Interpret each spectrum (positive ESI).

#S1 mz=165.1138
(56.0500,2);(58.0657,3);(59.0608,5) (C2H7N2+);(67.0295,4);(83.0244,16);(83.0606,10) (C4H7N2+);(85.9656,2);(97.0764,4)
(107.0607,6) (C6H7N2+);(109.0762,5) (C6H9N2+);(122.0716,9) (C6H8N3+);(124.0510,5);(124.0874,64) (C6H10N3+);(125.0826,100) (C5H9N4+);(148.0870,12) (C8H10N3+);(149.0828,11) (C7H9N4+)
(150.1032,5);(165.1137,17) (precursor)
Result: Ion formula C8H13N4+; adduct and structure open. (p = 1.00). Eluted at 553 s.

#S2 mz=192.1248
(59.0609,12) (C2H7N2+);(60.0562,11);(83.0606,12) (C4H7N2+);(110.0719,18) (C5H8N3+);(111.0793,10);(112.0873,9) (C5H10N3+);(125.0826,22) (C5H9N4+);(126.0662,17)
(133.0757,7) (C8H9N2+);(134.0716,14) (C7H8N3+);(149.0827,100) (C7H9N4+);(150.1035,15) (C8H12N3+);(151.0984,50) (C7H11N4+);(175.0981,23) (C9H11N4+);(192.1250,96) (precursor)
Result: Ion formula C9H14N5+; adduct and structure open. (p = 0.98). Eluted at 552 s.

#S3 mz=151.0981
(59.0609,9) (C2H7N2+);(68.0499,5) (C4H6N+);(70.0404,5);(70.0655,8) (C4H8N+);(71.0608,9) (C3H7N2+);(85.0398,3);(85.0762,8) (C4H9N2+);(95.0606,18) (C5H7N2+)
(109.0763,8) (C6H9N2+);(110.0718,13) (C5H8N3+);(111.0669,5) (C4H7N4+);(111.0802,12);(111.0920,26) (C6H11N2+);(112.0510,14);(112.0873,100) (C5H10N3+);(126.1031,8)
(135.0916,3);(136.0875,37)
Result: Ion formula C7H11N4+; adduct and structure open. (p = 0.98). Eluted at 551 s.

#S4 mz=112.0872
(54.0345,3) (C3H4N+);(54.9260,1);(56.0502,3) (C3H6N+);(58.0531,4);(59.0608,1) (C2H7N2+);(68.0500,8) (C4H6N+);(70.0656,16) (C4H8N+);(71.0608,16) (C3H7N2+)
(85.0763,6) (C4H9N2+);(88.0044,3);(89.0020,3);(94.0654,2);(95.0609,10) (C5H7N2+);(110.0717,7);(112.0873,100) (precursor)
Result: Ion formula C5H10N3+; adduct and structure open. (p = 1.00). Eluted at 553 s.

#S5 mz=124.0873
(56.0500,20) (C3H6N+);(58.0657,40) (C3H8N+);(59.0609,70) (C2H7N2+);(68.0500,62) (C4H6N+);(70.0655,23) (C4H8N+);(81.0451,27) (C4H5N2+);(82.0653,35) (C5H8N+);(83.0607,31) (C4H7N2+)
(84.0450,9);(84.0562,13) (C3H6N3+);(84.0639,15);(84.0811,26) (C5H10N+);(85.0763,100) (C4H9N2+);(86.0840,37);(97.0763,21) (C5H9N2+);(108.0805,9)
(109.0762,98);(110.0841,9)
Result: Ion formula C6H10N3+; adduct and structure open. (p = 0.92). Eluted at 551 s.

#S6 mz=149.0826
(67.0295,100) (C3H3N2+);(68.0329,1);(81.0452,2);(107.0605,4) (C6H7N2+);(108.0685,17) (C6H8N2+•);(122.0716,13) (C6H8N3+);(140.0824,3);(149.0825,15) (precursor)
Result: Ion formula C7H9N4+; adduct and structure open. (p = 1.00). Eluted at 553 s.

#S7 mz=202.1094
(79.0296,3);(93.0450,4);(109.1013,2);(114.9568,3);(120.0561,12) (C6H6N3+);(121.0640,3);(124.0875,3);(128.1440,18)
(129.1472,2);(134.0714,4);(161.0826,100) (C8H9N4+);(162.0868,6);(175.0975,2);(179.0935,15);(202.1092,20) (precursor)
Result: Ion formula C10H12N5+; adduct and structure open. (p = 0.98). Eluted at 553 s.

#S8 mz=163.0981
(54.0344,7) (C3H4N+);(59.0608,4) (C2H7N2+);(81.0450,9) (C4H5N2+);(82.0527,6);(83.0243,84);(83.0563,4);(83.0607,21) (C4H7N2+);(98.0716,5) (C4H8N3+)
(107.0605,13) (C6H7N2+);(122.0717,26) (C6H8N3+);(123.0797,6);(123.0921,7);(124.0511,23);(124.0876,100) (C6H10N3+);(125.0827,57) (C5H9N4+);(138.1031,6)
(148.0872,26);(149.0826,12) (C7H9N4+)
Result: Ion formula C8H11N4+; adduct and structure open. (p = 0.98). Eluted at 553 s.

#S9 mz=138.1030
(56.0500,7) (C3H6N+);(57.0452,11) (C2H5N2+);(58.0293,45);(58.0657,6) (C3H8N+);(59.0610,5) (C2H7N2+);(70.0655,6) (C4H8N+);(81.0451,13) (C4H5N2+);(82.0653,9) (C5H8N+)
(95.0607,15) (C5H7N2+);(97.0763,11) (C5H9N2+);(98.0478,13);(98.0715,100) (C4H8N3+);(99.0556,17);(99.0919,8) (C5H11N2+);(112.0870,7) (C5H10N3+);(116.9723,7)
(122.0717,40) (C6H8N3+);(123.0919,16)
Result: Ion formula C7H12N3+; adduct and structure open. (p = 0.99). Eluted at 552 s.

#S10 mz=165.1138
(56.0501,3);(59.0610,3);(83.0245,2);(83.0608,2);(84.0808,2);(97.0760,2);(109.0763,5) (C6H9N2+);(111.0916,2)
(112.0874,1);(123.0753,2);(123.0921,2);(124.0874,24) (C6H10N3+);(125.0826,100) (C5H9N4+);(126.0861,3);(126.1029,2);(149.0818,8) (C7H9N4+)
(150.1032,10)
Result: Ion formula C8H13N4+; adduct and structure open. (p = 0.95). Eluted at 553 s.

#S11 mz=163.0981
(56.0501,6) (C3H6N+);(81.0450,11) (C4H5N2+);(82.0529,10);(83.0243,83);(83.0607,24) (C4H7N2+);(97.0761,6) (C5H9N2+);(107.0606,19) (C6H7N2+);(111.0920,8)
(122.0717,25) (C6H8N3+);(123.0919,10);(124.0511,33);(124.0876,100) (C6H10N3+);(125.0826,58) (C5H9N4+);(125.0953,9);(137.0918,6);(138.1028,10)
(148.0874,39);(149.0823,7) (C7H9N4+)
Result: Ion formula C8H11N4+; adduct and structure open. (p = 0.98). Eluted at 552 s.

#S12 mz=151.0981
(67.0297,12) (C3H3N2+);(68.0499,7) (C4H6N+);(69.0451,10) (C3H5N2+);(82.0651,5) (C5H8N+);(84.0560,9) (C3H6N3+);(93.0443,6) (C5H5N2+);(109.0763,10) (C6H9N2+);(110.0717,52) (C5H8N3+)
(111.0795,70);(124.0875,14) (C6H10N3+);(134.0720,14) (C7H8N3+);(151.0982,100) (precursor)
Result: Ion formula C7H11N4+; adduct and structure open. (p = 0.99). Eluted at 552 s.

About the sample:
Sample origin: Homo sapiens
Acquired on: Q Exactive
Preparation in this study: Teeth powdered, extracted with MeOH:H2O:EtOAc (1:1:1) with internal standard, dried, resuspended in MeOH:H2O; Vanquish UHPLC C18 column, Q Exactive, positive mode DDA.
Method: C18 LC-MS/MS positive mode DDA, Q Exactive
Material: tooth crown (enamel and dentin)
Treatment: peroxymonosulfate bleaching
Data set: phase 3 300 human teeth samples
MassIVE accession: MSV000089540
